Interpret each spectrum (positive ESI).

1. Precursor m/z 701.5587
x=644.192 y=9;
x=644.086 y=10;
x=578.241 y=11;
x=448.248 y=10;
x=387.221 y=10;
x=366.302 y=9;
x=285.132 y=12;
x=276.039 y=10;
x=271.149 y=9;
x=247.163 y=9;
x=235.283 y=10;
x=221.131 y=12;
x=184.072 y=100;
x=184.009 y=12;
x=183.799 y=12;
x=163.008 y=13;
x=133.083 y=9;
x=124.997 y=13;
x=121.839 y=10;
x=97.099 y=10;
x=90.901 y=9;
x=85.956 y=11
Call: SM 34:2;O2, C39H77N2O6P, [M+H]+; sphingomyelin by its class-specific fragments. Eluted at 454 s.
Peak assignments: 124.997: C4HN2O3+; 271.149: C21H19+; 366.302: C22H40NO3+

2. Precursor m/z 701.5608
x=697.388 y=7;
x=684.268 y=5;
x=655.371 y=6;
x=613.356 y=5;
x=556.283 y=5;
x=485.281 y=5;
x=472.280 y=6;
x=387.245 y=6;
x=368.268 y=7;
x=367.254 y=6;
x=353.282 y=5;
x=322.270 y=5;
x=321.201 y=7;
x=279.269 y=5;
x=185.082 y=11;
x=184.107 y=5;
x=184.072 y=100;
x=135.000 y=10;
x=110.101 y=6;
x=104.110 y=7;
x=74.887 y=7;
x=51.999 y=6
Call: Level 3: SM 34:2;O2 | C39H77N2O6P | [M+H]+. Eluted at 492 s.
Peak assignments: 279.269: C19H35O+

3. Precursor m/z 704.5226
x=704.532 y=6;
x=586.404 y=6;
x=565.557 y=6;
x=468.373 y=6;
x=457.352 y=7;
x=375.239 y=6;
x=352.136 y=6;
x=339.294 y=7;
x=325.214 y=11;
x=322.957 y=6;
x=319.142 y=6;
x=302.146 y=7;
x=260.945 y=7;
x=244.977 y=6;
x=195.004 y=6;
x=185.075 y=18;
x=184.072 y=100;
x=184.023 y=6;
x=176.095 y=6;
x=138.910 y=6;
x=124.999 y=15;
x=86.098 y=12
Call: [M+H]+ of PC 30:1, C38H74NO8P (rule-based lipid annotation). Eluted at 514 s.
Peak assignments: 124.999: C2H6O4P+; 184.023: C7H6NO5+; 195.004: C5H8O6P+; 325.214: C15H34O5P+; 565.557: C37H73O3+

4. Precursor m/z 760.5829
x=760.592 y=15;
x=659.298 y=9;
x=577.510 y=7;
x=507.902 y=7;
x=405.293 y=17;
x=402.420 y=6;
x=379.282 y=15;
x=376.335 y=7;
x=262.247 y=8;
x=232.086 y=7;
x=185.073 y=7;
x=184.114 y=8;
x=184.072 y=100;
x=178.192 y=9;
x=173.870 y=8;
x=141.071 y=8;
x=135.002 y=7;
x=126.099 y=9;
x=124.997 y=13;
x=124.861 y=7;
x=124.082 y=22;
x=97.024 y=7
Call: Fragments are those of a phosphatidylcholine. Mass fits PC 34:1, C42H82NO8P, as [M+H]+. Eluted at 516 s.
Peak assignments: 379.282: C23H39O4+; 760.592: C42H83NO8P+ (precursor)

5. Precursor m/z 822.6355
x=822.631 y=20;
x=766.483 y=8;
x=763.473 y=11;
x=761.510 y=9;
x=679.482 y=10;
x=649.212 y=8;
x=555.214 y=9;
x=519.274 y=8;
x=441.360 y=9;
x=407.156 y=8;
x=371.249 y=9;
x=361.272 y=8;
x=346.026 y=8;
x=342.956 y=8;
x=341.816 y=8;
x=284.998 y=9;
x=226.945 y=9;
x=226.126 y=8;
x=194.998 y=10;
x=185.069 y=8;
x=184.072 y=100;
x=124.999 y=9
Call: [M+H]+ of PC O-40:5, C48H88NO7P (rule-based lipid annotation). Eluted at 525 s.
Peak assignments: 124.999: C2H6O4P+; 361.272: C23H37O3+; 822.631: C48H89NO7P+ (precursor)

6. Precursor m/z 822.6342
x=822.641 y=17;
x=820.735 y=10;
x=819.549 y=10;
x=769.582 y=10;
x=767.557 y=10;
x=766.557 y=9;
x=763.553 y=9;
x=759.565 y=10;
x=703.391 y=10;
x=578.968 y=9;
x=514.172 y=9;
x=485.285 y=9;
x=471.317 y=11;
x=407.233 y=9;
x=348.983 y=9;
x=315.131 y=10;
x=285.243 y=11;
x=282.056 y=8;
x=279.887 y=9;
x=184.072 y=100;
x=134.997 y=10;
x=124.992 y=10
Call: ether phosphatidylcholine; PC O-40:5; C48H88NO7P; [M+H]+. Eluted at 527 s.
Peak assignments: 285.243: C17H33O3+; 407.233: C23H36O4P+; 759.565: C46H80O6P+ (C2H9NO lost); 822.641: C48H89NO7P+ (precursor)

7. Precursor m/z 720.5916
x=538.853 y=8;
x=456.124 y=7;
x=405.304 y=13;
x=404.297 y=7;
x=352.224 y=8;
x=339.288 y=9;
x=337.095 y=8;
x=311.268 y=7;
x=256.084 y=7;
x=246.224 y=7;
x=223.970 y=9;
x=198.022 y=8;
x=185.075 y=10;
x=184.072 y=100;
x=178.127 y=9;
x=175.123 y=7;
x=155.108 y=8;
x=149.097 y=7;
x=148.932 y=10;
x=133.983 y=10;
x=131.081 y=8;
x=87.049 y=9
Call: Level 3: PC O-32:0 | C40H82NO7P | [M+H]+. Eluted at 527 s.
Peak assignments: 149.097: C10H13O+; 339.288: C21H39O3+; 352.224: C16H35NO5P+

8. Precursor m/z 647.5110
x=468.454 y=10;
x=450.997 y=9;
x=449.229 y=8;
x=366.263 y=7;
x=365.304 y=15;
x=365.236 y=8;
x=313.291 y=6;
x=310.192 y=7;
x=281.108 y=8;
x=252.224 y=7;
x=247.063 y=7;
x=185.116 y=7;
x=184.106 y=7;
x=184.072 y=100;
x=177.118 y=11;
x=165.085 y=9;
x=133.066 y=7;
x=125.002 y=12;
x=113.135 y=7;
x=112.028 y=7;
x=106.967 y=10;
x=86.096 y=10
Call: [M+H]+ of SM 30:1;O2, C35H71N2O6P (rule-based lipid annotation). Eluted at 542 s.
Peak assignments: 86.096: C5H12N+; 185.116: C10H17O3+; 313.291: C23H37+; 365.304: C23H41O3+; 468.454: C33H58N+

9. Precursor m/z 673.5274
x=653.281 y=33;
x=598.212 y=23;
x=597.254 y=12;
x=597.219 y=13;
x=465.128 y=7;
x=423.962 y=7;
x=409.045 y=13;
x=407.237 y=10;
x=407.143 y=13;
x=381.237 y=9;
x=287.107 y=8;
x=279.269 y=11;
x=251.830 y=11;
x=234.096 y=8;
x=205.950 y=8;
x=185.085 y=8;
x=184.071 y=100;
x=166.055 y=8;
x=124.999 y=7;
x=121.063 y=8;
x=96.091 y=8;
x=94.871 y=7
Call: SM 32:2;O2, C37H73N2O6P, [M+H]+; sphingomyelin by its class-specific fragments. Only the total of carbons and double bonds is known. Eluted at 553 s.
Peak assignments: 279.269: C19H35O+

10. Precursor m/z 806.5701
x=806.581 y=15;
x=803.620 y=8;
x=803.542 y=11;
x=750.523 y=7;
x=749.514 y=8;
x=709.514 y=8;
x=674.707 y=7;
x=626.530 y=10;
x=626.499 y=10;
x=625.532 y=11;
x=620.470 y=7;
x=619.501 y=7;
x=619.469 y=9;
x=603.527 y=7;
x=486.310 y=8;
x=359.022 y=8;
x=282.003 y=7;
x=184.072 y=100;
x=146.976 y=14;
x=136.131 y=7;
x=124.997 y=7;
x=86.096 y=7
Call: PC 38:6, C46H80NO8P, [M+H]+; phosphatidylcholine by its class-specific fragments. Eluted at 563 s.
Peak assignments: 86.096: C5H12N+; 619.469: C34H68O7P+; 709.514: C41H74O7P+ (C5H7NO lost); 749.514: C43H74O8P+ (C3H7N lost)

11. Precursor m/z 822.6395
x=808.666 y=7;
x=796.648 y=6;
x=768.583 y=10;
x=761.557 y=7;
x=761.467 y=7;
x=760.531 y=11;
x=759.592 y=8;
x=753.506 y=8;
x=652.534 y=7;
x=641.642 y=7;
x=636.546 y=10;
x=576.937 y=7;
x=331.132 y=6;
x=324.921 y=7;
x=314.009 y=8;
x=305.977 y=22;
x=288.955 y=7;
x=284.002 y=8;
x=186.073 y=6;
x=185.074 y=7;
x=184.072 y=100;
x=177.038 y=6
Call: ether phosphatidylcholine; PC O-40:5; C48H88NO7P; [M+H]+. Eluted at 568 s.
Peak assignments: 636.546: C39H75NO3P+; 641.642: C41H85O4+; 768.583: C48H81O5P+•

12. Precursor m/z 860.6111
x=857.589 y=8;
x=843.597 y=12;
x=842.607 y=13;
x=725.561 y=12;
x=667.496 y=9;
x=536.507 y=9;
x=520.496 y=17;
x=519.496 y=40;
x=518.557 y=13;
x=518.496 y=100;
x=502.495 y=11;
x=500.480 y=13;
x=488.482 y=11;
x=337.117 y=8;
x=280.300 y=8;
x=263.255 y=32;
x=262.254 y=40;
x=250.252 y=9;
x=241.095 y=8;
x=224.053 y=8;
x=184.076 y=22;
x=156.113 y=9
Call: Likely formula C46H85NO13 ([M+H]+, ion C46H86NO13+). Likely class: Sphingolipids. Eluted at 581 s.
Peak assignments: 250.252: C17H32N+; 262.254: C18H32N+; 280.300: C19H38N+; 488.482: C33H62NO+; 502.495: C34H64NO+; 518.496: C34H64NO2+; 536.507: C34H66NO3+; 667.496: C35H71O11+

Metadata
Organism: Homo sapiens
Acquired on: maXis
Preparation in this study: Sputum thawed, extracted with ethyl acetate/methanol or ethanol, diluted in methanol with ampicillin standard; UPLC Kinetex C18 column, 0.1% formic acid water/acetonitrile gradient, Bruker maXis impact qTOF.
Sample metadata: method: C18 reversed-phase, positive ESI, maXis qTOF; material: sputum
Data set: Cross Sectional CF Sputum Samples
MassIVE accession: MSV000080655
